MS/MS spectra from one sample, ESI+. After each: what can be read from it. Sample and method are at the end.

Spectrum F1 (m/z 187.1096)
105.0328[100] C7H5O+ (C6H10 lost)
117.0693[13] C9H9+ (C4H6O lost)
77.0379[10] C6H5+ (C7H10O lost)
81.0692[10] C6H9+ (C7H6O lost)
55.0531[6] C4H7+ (C9H8O lost)
172.0881[5]
91.0537[5] C7H7+ (C6H8O lost)
53.0369[5]
144.0575[5]
92.0572[5]
143.0811[4]
105.0768[4]
-> The ion is C13H15O+. Confidence 1.00. RT = 27.2 min

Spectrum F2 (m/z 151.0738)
65.0380[100] C5H5+ (C4H6O2 lost)
63.0229[26] C5H3+ (C4H8O2 lost)
79.0533[23] C6H7+ (C3H4O2 lost)
77.0383[23] C6H5+ (C3H6O2 lost)
67.0536[16] C5H7+ (C4H4O2 lost)
51.0227[15] C4H3+ (C5H8O2 lost)
107.0506[15]
91.0526[15] C7H7+ (C2H4O2 lost)
51.9359[8]
55.0176[8] C3H3O+ (C6H8O lost)
66.0432[8]
78.0410[8]
62.0133[8]
65.0717[6]
-> The ion is C9H11O2+. Confidence 0.94. RT = 9.8 min

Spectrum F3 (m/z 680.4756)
663.4478[100] C42H64O4P+ (NH3 lost)
664.4515[42]
607.3867[42] C38H56O4P+ (C4H11N lost)
608.3907[18]
551.3231[14] C34H48O4P+ (C8H19N lost)
552.3237[8]
665.4540[5]
151.1472[4] C11H19+
609.3899[4]
-> The ion is C42H67NO4P+. This ion alone may not settle the call. Confidence 0.92. RT = 38.7 min

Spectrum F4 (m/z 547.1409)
511.1168[100] C26H23O11+ (2 H2O lost)
469.1108[97] C24H21O10+ (C2H6O3 lost)
481.1082[93] C25H21O10+ (CH6O3 lost)
397.0905[92] C21H17O8+ (C5H10O5 lost)
529.1307[92] C26H25O12+ (H2O lost)
439.0992[86] C23H19O9+ (C3H8O4 lost)
457.1064[86] C23H21O10+ (C3H6O3 lost)
379.0787[86] C21H15O7+ (C5H12O6 lost)
493.1067[72] C26H21O10+ (3 H2O lost)
409.0875[61] C22H17O8+ (C4H10O5 lost)
451.1004[57] C24H19O9+ (C2H8O4 lost)
499.1168[45] C25H23O11+ (CH4O2 lost)
547.1429[44] C26H27O13+ (precursor)
421.0865[42] C23H17O8+ (C3H10O5 lost)
452.1035[37] C24H20O9+•
337.0684[31] C19H13O6+
470.1136[30]
403.0985[28] C20H19O9+ (C6H8O4 lost)
495.1097[27] C22H23O13+ (C4H4 lost)
513.1246[27]
531.1385[25]
500.1218[25]
494.1137[23] C26H22O10+•
410.0968[22] C22H18O8+•
325.0679[21] C18H13O6+
415.1003[20] C21H19O9+ (C5H8O4 lost)
475.0974[19] C26H19O9+ (H8O4 lost)
416.0795[18]
-> Schaftoside, O=c1cc(-c2ccc(O)cc2)oc2c(C3OCC(O)C(O)C3O)c(O)c(C3OC(CO)C(O)C(O)C3O)c(O)c12 or a close isomer (C26H28O14, [M+H-H2O]+). Confidence 0.95. RT = 21.0 min.
Ranked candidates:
- Schaftoside, O=c1cc(-c2ccc(O)cc2)oc2c(C3OCC(O)C(O)C3O)c(O)c(C3OC(CO)C(O)C(O)C3O)c(O)c12 as [M+H-H2O]+ (45%)
- Isoschaftoside, O=c1cc(-c2ccc(O)cc2)oc2c(C3OC(CO)C(O)C(O)C3O)c(O)c(C3OCC(O)C(O)C3O)c(O)c12 as [M+H-H2O]+ (23%)
- Apigenin 6-C-glucoside 8-C-arabinoside, O=c1cc(-c2ccc(O)cc2)oc2c(C3OC(CO)C(O)C3O)c(O)c(C3OC(CO)C(O)C(O)C3O)c(O)c12 as [M+H-H2O]+ (11%)
- O=c1c(C2OCC(O)C(O)C2O)c(-c2ccc(O)cc2)oc2cc(O)c(C3OC(CO)C(O)C(O)C3O)c(O)c12 as [M+H-H2O]+ (5%)
- O=C(CC(=O)c1c(O)c(C2OCC(O)C(O)C2O)c(O)c(C2OC(CO)C(O)C(O)C2O)c1O)c1ccc(O)cc1 as [M+H-2H2O]+ (5%)
- other (11%)

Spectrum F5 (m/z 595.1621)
577.1513[100] C27H29O14+ (H2O lost)
559.1390[93] C27H27O13+ (2 H2O lost)
499.1200[92] C25H23O11+ (C2H8O4 lost)
475.1200[78] C23H23O11+ (C4H8O4 lost)
541.1298[69] C27H25O12+ (3 H2O lost)
427.1002[66] C22H19O9+ (C5H12O6 lost)
481.1095[62] C25H21O10+ (C2H10O5 lost)
457.1092[48] C23H21O10+ (C4H10O5 lost)
487.1189[44] C24H23O11+ (C3H8O4 lost)
511.1229[37]
529.1299[31] C26H25O12+ (CH6O3 lost)
560.1436[31]
439.1010[31]
409.0870[29]
578.1555[27]
523.1198[24] C27H23O11+ (H8O4 lost)
428.1011[22]
440.1006[22]
512.1238[22] C26H24O11+•
476.1215[21]
595.1595[21] C27H31O15+ (precursor)
445.1079[19] C22H21O10+ (C5H10O5 lost)
542.1334[18]
469.1068[17] C24H21O10+ (C3H10O5 lost)
488.1254[15] C24H24O11+•
451.1015[13]
458.1103[13]
530.1345[13]
-> The ion is C27H31O15+. Confidence 1.00. RT = 21.1 min

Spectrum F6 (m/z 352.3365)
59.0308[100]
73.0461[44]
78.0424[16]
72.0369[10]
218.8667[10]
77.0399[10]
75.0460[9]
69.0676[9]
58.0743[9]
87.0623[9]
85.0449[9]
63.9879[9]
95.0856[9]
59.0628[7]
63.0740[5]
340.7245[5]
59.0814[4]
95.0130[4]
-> No confident match or formula. RT = 12.0 min

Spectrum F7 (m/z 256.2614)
57.0693[100] C4H9+ (C12H25NO lost)
69.0323[22] C4H5O+ (C12H29N lost)
104.0585[21]
115.0534[21]
105.0703[21]
91.0527[20]
56.9432[19]
172.0826[16]
119.1541[6]
91.9273[6]
54.0074[3]
-> The ion is C16H34NO+. Confidence 0.96. RT = 39.5 min

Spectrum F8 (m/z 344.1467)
177.0534[100] C10H9O3+ (C9H13NO2 lost)
145.0274[54] C9H5O2+ (C10H17NO3 lost)
178.0569[14]
117.0316[8] C8H5O+
91.0517[6]
151.0733[4] C9H11O2+ (C10H11NO3 lost)
95.0569[4]
177.1101[4]
119.0459[4]
114.0591[4]
304.0584[4]
134.0353[3]
123.0789[3]
149.0581[3] C9H9O2+ (C10H13NO3 lost)
180.0610[3]
127.0751[3]
260.1030[3]
137.0547[3]
-> Formula C19H21NO5, ion [M+H]+. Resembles n-feruloyl-3-methoxytyramine (COc1cc(C=CC(O)=NCCc2ccc(O)c(OC)c2)ccc1O) but not peak for peak; possibly an isomer. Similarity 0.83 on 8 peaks. RT = 23.1 min

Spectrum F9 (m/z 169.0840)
57.0322[100] C3H5O+ (C6H8O2 lost)
79.0527[100] C6H7+ (C3H6O3 lost)
65.0364[90]
77.0380[90] C6H5+ (C3H8O3 lost)
81.0682[71] C6H9+ (C3H4O3 lost)
55.0526[57]
141.1290[18]
77.0631[8]
57.0647[6]
132.0137[5]
65.0734[4]
77.0900[4]
50.9754[3]
-> The ion is C9H13O3+. Confidence 0.98. RT = 38.0 min

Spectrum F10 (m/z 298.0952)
136.0599[100] C5H6N5+ (C6H10O3S lost)
72.9370[11]
176.8756[11]
120.0351[10]
75.0247[10] C3H7S+
196.8447[10]
70.0632[10]
84.0462[10]
67.0541[10] C5H7+
137.0427[10]
119.0340[10] C5H3N4+ (C6H13NO3S lost)
103.0534[9] C8H7+ (C3H9N5O3S lost)
179.0848[9]
128.0609[9]
138.8965[7]
137.0593[7] C8H9O2+ (C3H7N5OS lost)
294.7278[7]
56.9406[7]
194.8847[6]
157.0945[6]
208.8463[6]
109.0491[6] C4H5N4+ (C7H11NO3S lost)
191.0536[6] C8H7N4O2+ (C3H9NOS lost)
136.1091[5]
136.8953[5]
138.1024[5] C7H12N3+ (C4H4N2O3S lost)
178.1657[4]
56.9635[4]
-> Ion C11H16N5O3S+, likely [M+H]+ of C11H15N5O3S; structure open. Class: 5'-deoxyribonucleosides. Confidence 0.94. RT = 6.3 min.
Ranked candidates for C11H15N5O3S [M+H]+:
- 5'-methylthioadenosine, CSCC1OC(n2cnc3c(N)ncnc32)C(O)C1O (9%)
- CSC1C(O)C(CO)OC1n1cnc2c(N)ncnc21 (5%)
- other (86%)

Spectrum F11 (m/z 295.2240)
55.0541[100] C4H7+
91.0540[63] C7H7+
53.0381[59] C4H5+
81.0697[59] C6H9+
67.0533[50] C5H7+
95.0844[46] C7H11+
109.1000[40] C8H13+ (C10H18O3 lost)
123.0786[22] C8H11O+ (C10H20O2 lost)
85.0637[20] C5H9O+
93.0689[20] C7H9+
119.0827[20]
105.0682[20] C8H9+ (C10H22O3 lost)
151.1075[20]
144.0956[20]
56.9639[19]
84.0781[19]
92.0558[18]
95.0465[18]
79.0524[16]
142.0732[15]
83.0480[12] C5H7O+
97.0618[11]
91.0937[5]
55.0863[5]
178.1949[4]
-> The ion is C18H31O3+. Confidence 0.99. RT = 25.2 min

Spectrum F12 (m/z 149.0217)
65.0379[100] C5H5+ (C3O3 lost)
121.0267[33] C7H5O2+ (CO lost)
91.0535[28]
60.9870[20]
92.8983[14]
93.0683[10]
69.0695[9]
138.9489[9]
89.9908[9]
105.0315[9] C7H5O+ (CO2 lost)
95.0478[9]
132.0875[9]
97.0055[9]
103.0532[9]
110.0170[8]
114.9699[8]
133.0282[8]
55.9342[8]
68.9641[8]
93.0335[8] C6H5O+ (C2O2 lost)
77.0387[8] C6H5+ (C2O3 lost)
66.0398[8]
80.0230[8]
65.0718[5]
117.0128[4]
-> The ion is C8H5O3+. Confidence 0.99. RT = 9.2 min

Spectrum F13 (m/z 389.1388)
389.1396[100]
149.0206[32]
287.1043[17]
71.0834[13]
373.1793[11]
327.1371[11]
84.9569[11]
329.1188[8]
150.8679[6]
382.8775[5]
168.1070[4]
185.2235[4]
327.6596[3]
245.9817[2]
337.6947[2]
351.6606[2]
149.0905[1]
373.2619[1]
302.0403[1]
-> No annotation. RT = 12.1 min

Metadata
Source: Brachypodium distachyon
MS platform: 6520 Quadrupole Time-of-Flight LC/MS
Preparation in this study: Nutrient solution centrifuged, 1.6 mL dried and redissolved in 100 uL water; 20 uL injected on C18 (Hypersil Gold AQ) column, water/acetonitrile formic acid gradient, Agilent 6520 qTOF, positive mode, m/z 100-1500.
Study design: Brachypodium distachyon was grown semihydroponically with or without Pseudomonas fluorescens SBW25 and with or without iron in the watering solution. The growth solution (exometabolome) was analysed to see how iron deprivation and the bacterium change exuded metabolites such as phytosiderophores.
Material: plant growth solution
Strain: Bd21 and SBW25
Data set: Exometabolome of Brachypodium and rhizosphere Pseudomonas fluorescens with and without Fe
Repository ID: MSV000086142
